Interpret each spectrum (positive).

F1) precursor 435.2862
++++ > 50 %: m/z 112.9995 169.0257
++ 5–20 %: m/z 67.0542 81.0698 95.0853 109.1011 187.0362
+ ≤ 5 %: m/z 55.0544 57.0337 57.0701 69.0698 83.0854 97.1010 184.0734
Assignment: Ion C22H44O6P+, likely [M+H]+ of C22H43O6P; structure open. (p = 0.98). It comes off at 349 s.
Candidates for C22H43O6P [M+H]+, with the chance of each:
- CCCCCCCCC=CCCCCCCC=COCC(O)COP(=O)(O)OC (in silico), p=0.15
- not listed, p=0.85
Peak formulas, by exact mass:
- 55.0544 = C4H7+
- 57.0337 = C3H5O+
- 67.0542 = C5H7+
- 69.0698 = C5H9+
- 81.0698 = C6H9+
- 83.0854 = C6H11+
- 95.0853 = C7H11+
- 109.1011 = C8H13+
- 112.9995 = CH6O4P+
- 169.0257 = C4H10O5P+
- 187.0362 = C4H12O6P+

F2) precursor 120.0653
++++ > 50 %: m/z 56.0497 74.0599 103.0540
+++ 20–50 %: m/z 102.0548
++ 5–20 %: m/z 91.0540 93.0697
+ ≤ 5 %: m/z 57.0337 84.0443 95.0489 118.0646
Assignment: Ion C4H10NO3+, likely [M+H]+ of C4H9NO3; structure open. (p = 0.97). It comes off at 348 s.
Candidates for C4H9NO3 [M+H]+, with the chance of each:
- threonine, CC(O)C(N)C(=O)O, p=0.30
- O=C(O)CNCCO, p=0.07
- not listed, p=0.63
Peak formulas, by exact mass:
- 56.0497 = C3H6N+ (loss of CH2O2 + H2O)
- 57.0337 = C3H5O+ (loss of CH5NO2)
- 74.0599 = C3H8NO+ (loss of CH2O2)
- 84.0443 = C4H6NO+ (loss of 2 H2O)
- 102.0548 = C4H8NO2+ (loss of H2O)

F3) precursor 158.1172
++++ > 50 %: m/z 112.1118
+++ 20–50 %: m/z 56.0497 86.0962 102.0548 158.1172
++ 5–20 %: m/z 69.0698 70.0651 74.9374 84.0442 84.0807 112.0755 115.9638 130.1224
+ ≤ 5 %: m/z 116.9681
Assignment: Ion C8H16NO2+, likely [M+H]+ of C8H15NO2; structure open. (p = 0.86). It comes off at 350 s.
Candidates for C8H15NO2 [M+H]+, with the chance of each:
- 2-(ethenylamino)-4-methylpentanoic acid, C=CNC(CC(C)C)C(=O)O, p=0.13
- 2-methyl-4-(2-methylpropyl)-1,3-oxazolidin-5-one, CC(C)CC1NC(C)OC1=O, p=0.04
- not listed, p=0.83
Peak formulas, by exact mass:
- 56.0497 = C3H6N+
- 69.0698 = C5H9+ (loss of C3H7NO2)
- 70.0651 = C4H8N+ (loss of C4H8O2)
- 84.0442 = C4H6NO+ (loss of C4H10O)
- 84.0807 = C5H10N+ (loss of C3H6O2)
- 86.0962 = C5H12N+ (loss of C3H4O2)
- 102.0548 = C4H8NO2+ (loss of C4H8)
- 112.0755 = C6H10NO+ (loss of C2H6O)
- 112.1118 = C7H14N+ (loss of CH2O2)
- 130.1224 = C7H16NO+ (loss of CO)
- 158.1172 = C8H16NO2+ precursor

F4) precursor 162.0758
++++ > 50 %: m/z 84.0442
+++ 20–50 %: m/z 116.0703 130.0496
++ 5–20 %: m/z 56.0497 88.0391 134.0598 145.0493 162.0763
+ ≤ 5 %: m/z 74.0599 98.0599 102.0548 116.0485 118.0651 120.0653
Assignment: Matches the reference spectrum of Glutamic acid gamma methyl ester. Formula C6H11NO4, ion [M+H]+, structure COC(=O)CCC(N)C(=O)O. It comes off at 344 s.
Peak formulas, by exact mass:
- 56.0497 = C3H6N+
- 84.0442 = C4H6NO+ (loss of C2H6O3)
- 98.0599 = C5H8NO+ (loss of CH2O2 + H2O)
- 102.0548 = C4H8NO2+ (piece *CCC(N)C(=O)O)
- 116.0703 = C5H10NO2+ (loss of CH2O2)
- 130.0496 = C5H8NO3+ (loss of CH4O)
- 145.0493 = C6H9O4+ (loss of NH3)
- 162.0763 = C6H12NO4+ precursor

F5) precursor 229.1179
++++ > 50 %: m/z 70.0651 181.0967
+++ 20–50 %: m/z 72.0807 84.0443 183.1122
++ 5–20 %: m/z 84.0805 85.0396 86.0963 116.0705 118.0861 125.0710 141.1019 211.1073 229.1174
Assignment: Ion C10H17N2O4+, likely [M+H]+ of C10H16N2O4; structure open. Class: Carboxylic acids and derivatives. (p = 0.93). It comes off at 352 s.
Candidates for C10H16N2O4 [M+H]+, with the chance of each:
- 3-(3,6-dioxo-5-propan-2-ylpiperazin-2-yl)propanoic acid, CC(C)C1NC(=O)C(CCC(=O)O)NC1=O, p=0.08
- Pyroglutamylvaline, CC(C)C(NC(=O)C1CCC(=O)N1)C(=O)O, p=0.03
- not listed, p=0.89
Peak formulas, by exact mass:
- 70.0651 = C4H8N+
- 72.0807 = C4H10N+
- 84.0443 = C4H6NO+
- 84.0805 = C5H10N+
- 85.0396 = C3H5N2O+
- 86.0963 = C5H12N+
- 116.0705 = C5H10NO2+
- 118.0861 = C5H12NO2+
- 125.0710 = C6H9N2O+
- 141.1019 = C7H13N2O+ (loss of C3H4O3)
- 181.0967 = C9H13N2O2+ (loss of CH4O2)
- 183.1122 = C9H15N2O2+ (loss of CH2O2)
- 211.1073 = C10H15N2O3+ (loss of H2O)
- 229.1174 = C10H17N2O4+ precursor

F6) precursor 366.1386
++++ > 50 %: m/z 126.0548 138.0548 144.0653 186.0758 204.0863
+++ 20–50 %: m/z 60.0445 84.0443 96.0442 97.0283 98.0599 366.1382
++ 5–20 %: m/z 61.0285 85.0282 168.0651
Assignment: Ion formula C14H24NO10+; adduct and structure open. Class: Organooxygen compounds. (p = 1.00). It comes off at 343 s.
Peak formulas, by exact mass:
- 60.0445 = C2H6NO+
- 61.0285 = C2H5O2+
- 84.0443 = C4H6NO+
- 85.0282 = C4H5O2+
- 96.0442 = C5H6NO+
- 97.0283 = C5H5O2+
- 98.0599 = C5H8NO+
- 126.0548 = C6H8NO2+
- 138.0548 = C7H8NO2+
- 144.0653 = C6H10NO3+
- 168.0651 = C8H10NO3+
- 186.0758 = C8H12NO4+
- 204.0863 = C8H14NO5+
- 366.1382 = C14H24NO10+ precursor

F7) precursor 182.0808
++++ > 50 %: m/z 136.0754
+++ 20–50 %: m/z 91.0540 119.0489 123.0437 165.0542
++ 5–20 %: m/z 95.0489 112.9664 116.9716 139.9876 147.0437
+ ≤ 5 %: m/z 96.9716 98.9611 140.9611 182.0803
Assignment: Putatively Tyrosine (C9H11NO3, [M+H]+): NC(Cc1ccc(O)cc1)C(=O)O. (Organic acids and derivatives > Carboxylic acids and derivatives). It comes off at 340 s.
Peak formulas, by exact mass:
- 91.0540 = C7H7+ (loss of C2H5NO3)
- 95.0489 = C6H7O+ (loss of C3H5NO2)
- 119.0489 = C8H7O+ (loss of CH5NO2)
- 123.0437 = C7H7O2+ (loss of C2H5NO)
- 136.0754 = C8H10NO+ (loss of CH2O2)
- 147.0437 = C9H7O2+ (loss of H2O + NH3)
- 165.0542 = C9H9O3+ (loss of NH3)
- 182.0803 = C9H12NO3+ precursor

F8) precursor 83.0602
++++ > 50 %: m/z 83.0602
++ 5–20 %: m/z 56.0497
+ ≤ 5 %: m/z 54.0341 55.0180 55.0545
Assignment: Ion C4H7N2+, likely [M+H]+ of C4H6N2; structure open. (p = 0.91). It comes off at 355 s.
Candidates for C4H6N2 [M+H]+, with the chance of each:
- Fomepizole, Cc1cn[nH]c1, p=0.17
- 4-methylimidazole, Cc1cnc[nH]1, p=0.04
- not listed, p=0.79
Peak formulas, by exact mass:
- 56.0497 = C3H6N+ (loss of HCN)
- 83.0602 = C4H7N2+ precursor

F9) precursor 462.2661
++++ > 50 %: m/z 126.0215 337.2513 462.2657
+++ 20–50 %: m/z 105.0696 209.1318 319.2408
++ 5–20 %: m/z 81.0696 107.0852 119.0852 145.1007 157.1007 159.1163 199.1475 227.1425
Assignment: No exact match. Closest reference: Taurocholic acid, CC(CCC(=O)NCCS(=O)(=O)O)C1CCC2C3C(O)CC4CC(O)CCC4(C)C3CC(O)C12C ([M+H-2H2O]+ 480.2778), shifted by -18.0106 (-H2O). That gives C26H40NO4S+. It comes off at 344 s.
Peak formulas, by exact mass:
- 81.0696 = C6H9+
- 105.0696 = C8H9+
- 107.0852 = C8H11+
- 119.0852 = C9H11+
- 126.0215 = C2H8NO3S+
- 145.1007 = C11H13+
- 157.1007 = C12H13+
- 159.1163 = C12H15+
- 199.1475 = C15H19+
- 209.1318 = C16H17+
- 319.2408 = C24H31+
- 337.2513 = C24H33O+
- 462.2657 = C26H40NO4S+ precursor

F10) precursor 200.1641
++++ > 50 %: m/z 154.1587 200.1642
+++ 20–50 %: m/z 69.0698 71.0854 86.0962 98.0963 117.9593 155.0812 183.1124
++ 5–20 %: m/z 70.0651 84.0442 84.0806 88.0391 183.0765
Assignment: Ion formula C11H22NO2+; adduct and structure open. Class: Carboxylic acids and derivatives. (p = 0.99). It comes off at 345 s.
Peak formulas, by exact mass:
- 69.0698 = C5H9+
- 70.0651 = C4H8N+
- 71.0854 = C5H11+
- 84.0442 = C4H6NO+
- 84.0806 = C5H10N+
- 86.0962 = C5H12N+
- 88.0391 = C3H6NO2+
- 98.0963 = C6H12N+
- 154.1587 = C10H20N+ (loss of CH2O2)
- 200.1642 = C11H22NO2+ precursor

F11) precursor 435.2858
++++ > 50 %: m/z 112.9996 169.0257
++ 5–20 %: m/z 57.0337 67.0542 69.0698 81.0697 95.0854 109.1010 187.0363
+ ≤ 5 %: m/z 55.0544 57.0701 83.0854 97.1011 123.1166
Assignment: Ion C22H44O6P+, likely [M+H]+ of C22H43O6P; structure open. (p = 0.98). It comes off at 339 s.
Candidates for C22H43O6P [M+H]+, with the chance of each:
- CCCCCCCCC=CCCCCCCC=COCC(O)COP(=O)(O)OC (in silico), p=0.15
- not listed, p=0.85
Peak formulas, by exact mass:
- 55.0544 = C4H7+
- 57.0337 = C3H5O+
- 67.0542 = C5H7+
- 69.0698 = C5H9+
- 81.0697 = C6H9+
- 95.0854 = C7H11+
- 97.1011 = C7H13+
- 109.1010 = C8H13+
- 112.9996 = CH6O4P+
- 169.0257 = C4H10O5P+
- 187.0363 = C4H12O6P+

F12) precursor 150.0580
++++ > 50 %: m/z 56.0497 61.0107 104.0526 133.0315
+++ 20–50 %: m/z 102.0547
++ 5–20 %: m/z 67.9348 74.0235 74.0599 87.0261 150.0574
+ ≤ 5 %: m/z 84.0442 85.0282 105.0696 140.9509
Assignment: Methionine, C5H11NO2S, [M+H]+, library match (level 2). SMILES CSCCC(N)C(=O)O. Belongs to Organic acids and derivatives > Carboxylic acids and derivatives. It comes off at 348 s.
Peak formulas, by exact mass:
- 56.0497 = C3H6N+ (loss of C2H6O2S)
- 61.0107 = C2H5S+ (loss of C3H7NO2)
- 74.0235 = C2H4NO2+ (loss of C3H8S)
- 74.0599 = C3H8NO+ (loss of C2H4OS)
- 84.0442 = C4H6NO+ (loss of CH6OS)
- 85.0282 = C4H5O2+ (loss of CH7NS)
- 87.0261 = C4H7S+ (loss of CH5NO2)
- 102.0547 = C4H8NO2+ (loss of CH4S)
- 104.0526 = C4H10NS+ (loss of CH2O2)
- 133.0315 = C5H9O2S+ (loss of NH3)
- 150.0574 = C5H12NO2S+ precursor

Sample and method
Species: Mus musculus
Mass spectrometer: Q Exactive
Method: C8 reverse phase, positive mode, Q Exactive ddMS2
Treatment: Trypanosoma cruzi infection
Distance from anus: 50 cm
Time: 12 days post infection
Setting: duodenum
Health: Chagas disease
Material: small intestine tissue
Title: Mice GIMap Small-Intestine Positive
MassIVE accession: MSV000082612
